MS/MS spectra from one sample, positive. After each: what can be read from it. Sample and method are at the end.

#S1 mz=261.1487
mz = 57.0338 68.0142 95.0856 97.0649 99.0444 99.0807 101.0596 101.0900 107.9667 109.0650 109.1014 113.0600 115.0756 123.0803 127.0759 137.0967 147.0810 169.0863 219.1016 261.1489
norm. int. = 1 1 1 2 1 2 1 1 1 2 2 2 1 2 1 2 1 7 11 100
ann = [C3H5O+] - [C7H11+] [C6H9O+] [C5H7O2+] [C6H11O+] [C5H9O2+] - - [C7H9O+] [C8H13+] [C6H9O2+] [C6H11O2+] - [C7H11O2+] [C9H13O+] [C10H11O+] [C9H13O3+] [C13H15O3+] [C16H21O3+ precursor]
Composition C16H21O3+; not identified further. Retention time: 5.0 min.

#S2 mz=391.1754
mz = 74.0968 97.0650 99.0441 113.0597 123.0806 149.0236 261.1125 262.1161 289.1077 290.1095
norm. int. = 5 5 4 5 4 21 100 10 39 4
ann = - [C6H9O+] - [C6H9O2+] - [C8H5O3+] [C15H17O4+] - [C16H17O5+] -
Ion C21H27O7+, likely [M+H]+ of C21H26O7; structure open. Retention time: 5.1 min.

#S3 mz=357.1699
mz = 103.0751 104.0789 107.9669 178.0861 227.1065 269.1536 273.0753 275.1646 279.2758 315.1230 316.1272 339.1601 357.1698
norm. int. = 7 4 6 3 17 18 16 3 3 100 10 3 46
ann = [C5H11O2+] - - - [C15H15O2+] [C18H21O2+] [C15H13O5+] - - [C18H19O5+] - - [C21H25O5+ precursor]
Tentative composition C21H25O5+. Retention time: 5.2 min.

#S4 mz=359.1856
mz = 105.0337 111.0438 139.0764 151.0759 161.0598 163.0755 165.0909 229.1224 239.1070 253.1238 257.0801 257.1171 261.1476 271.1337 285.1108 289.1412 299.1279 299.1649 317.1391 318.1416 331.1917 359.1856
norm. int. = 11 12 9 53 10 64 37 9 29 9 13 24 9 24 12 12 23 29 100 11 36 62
ann = [C7H5O+] [C6H7O2+] [C8H11O2+] [C9H11O2+] [C10H9O2+] [C10H11O2+] [C10H13O2+] [C15H17O2+] [C16H15O2+] [C17H17O2+] - [C16H17O3+] - [C17H19O3+] - - [C18H19O4+] [C19H23O3+] [C18H21O5+] - [C20H27O4+] [C21H27O5+ precursor]
Ion C21H27O5+, likely [M+H]+ of C21H26O5; structure open. Retention time: 5.4 min.

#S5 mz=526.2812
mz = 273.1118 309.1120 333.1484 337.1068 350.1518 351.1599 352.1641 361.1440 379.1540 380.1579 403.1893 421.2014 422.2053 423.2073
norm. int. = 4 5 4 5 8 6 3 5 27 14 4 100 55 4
No annotation. Retention time: 5.4 min.

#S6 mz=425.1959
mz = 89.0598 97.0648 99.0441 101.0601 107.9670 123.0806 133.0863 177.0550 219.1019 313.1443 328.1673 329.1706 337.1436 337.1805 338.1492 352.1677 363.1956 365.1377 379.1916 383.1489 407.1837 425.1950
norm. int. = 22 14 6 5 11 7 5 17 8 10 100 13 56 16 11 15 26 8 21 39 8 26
ann = - [C6H9O+] [C5H7O2+] [C5H9O2+] - - - [C10H9O3+] [C13H15O3+] [C19H21O4+] [C20H24O4+•] - [C21H21O4+] [C22H25O3+] - [C22H24O4+•] [C24H27O3+] [C22H21O5+] [C24H27O4+] [C22H23O6+] - [C25H29O6+ precursor]
Precursor ion composition C25H29O6+; no structure assigned. Retention time: 5.4 min.

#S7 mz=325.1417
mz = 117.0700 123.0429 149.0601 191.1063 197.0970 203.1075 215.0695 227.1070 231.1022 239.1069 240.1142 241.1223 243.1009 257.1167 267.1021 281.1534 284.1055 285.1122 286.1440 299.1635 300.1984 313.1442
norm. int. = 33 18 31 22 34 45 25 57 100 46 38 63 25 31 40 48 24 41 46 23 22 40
ann = [C9H9+] [C5H8NaO2+] [C9H9O2+] [C12H15O2+] [C14H13O+] [C13H15O2+] - [C15H15O2+] [C14H15O3+] [C16H15O2+] [C16H16O2+•] [C16H17O2+] - [C16H17O3+] - - - - - - - -
Composition C18H22NaO4+; not identified further. Another ion of the same compound would help confirm this. Retention time: 5.4 min.

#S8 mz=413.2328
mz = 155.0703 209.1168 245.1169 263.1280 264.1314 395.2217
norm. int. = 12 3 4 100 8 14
ann = [C8H11O3+] - - [C15H19O4+] - [C25H31O4+]
Composition C25H33O5+; not identified further. Retention time: 5.4 min.

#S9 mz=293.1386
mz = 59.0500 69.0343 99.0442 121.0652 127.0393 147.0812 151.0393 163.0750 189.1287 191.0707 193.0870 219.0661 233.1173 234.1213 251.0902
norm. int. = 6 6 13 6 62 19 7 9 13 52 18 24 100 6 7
ann = [C3H7O+] [C4H5O+] [C5H7O2+] [C8H9O+] [C6H7O3+] [C10H11O+] [C8H7O3+] [C10H11O2+] [C13H17O+] [C11H11O3+] [C11H13O3+] [C12H11O4+] [C14H17O3+] - -
Tentative composition C16H21O5+. Retention time: 5.5 min.

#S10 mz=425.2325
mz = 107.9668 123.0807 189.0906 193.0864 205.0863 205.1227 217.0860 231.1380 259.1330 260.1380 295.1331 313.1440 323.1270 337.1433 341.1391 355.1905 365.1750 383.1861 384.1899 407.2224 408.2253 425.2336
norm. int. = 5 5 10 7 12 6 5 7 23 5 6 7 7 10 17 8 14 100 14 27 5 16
ann = - - [C12H13O2+] [C11H13O3+] [C12H13O3+] [C13H17O2+] [C13H13O3+] [C15H19O2+] [C16H19O3+] - [C19H19O3+] [C19H21O4+] - [C21H21O4+] [C20H21O5+] [C22H27O4+] [C23H25O4+] [C23H27O5+] - [C26H31O4+] - [C26H33O5+ precursor]
Tentative composition C26H33O5+. Retention time: 5.5 min.

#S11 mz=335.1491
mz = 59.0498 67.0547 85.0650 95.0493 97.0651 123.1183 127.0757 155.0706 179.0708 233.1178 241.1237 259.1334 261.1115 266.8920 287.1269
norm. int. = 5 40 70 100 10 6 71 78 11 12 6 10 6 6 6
ann = [C3H7O+] [C5H7+] [C5H9O+] [C6H7O+] [C6H9O+] - [C7H11O2+] [C8H11O3+] [C10H11O3+] [C14H17O3+] [C16H17O2+] [C16H19O3+] - - -
Tentative composition C18H23O6+. Retention time: 5.5 min.

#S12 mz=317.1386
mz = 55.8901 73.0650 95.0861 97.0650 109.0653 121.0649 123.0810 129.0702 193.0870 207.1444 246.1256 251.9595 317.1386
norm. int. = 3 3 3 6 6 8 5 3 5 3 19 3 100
ann = - [C4H9O+] [C7H11+] [C6H9O+] [C7H9O+] [C8H9O+] - [C10H9+] [C11H13O3+] - [C15H18O3+•] - [C18H21O5+ precursor]
Tentative composition C18H21O5+. Retention time: 5.6 min.

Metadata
Sample origin: Homo sapiens
MS platform: Q Exactive
Method: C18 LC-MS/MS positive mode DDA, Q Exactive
Treatment: peroxymonosulfate bleaching
Material: tooth crown (enamel and dentin)
Project: phase 3 300 human teeth samples
Tags: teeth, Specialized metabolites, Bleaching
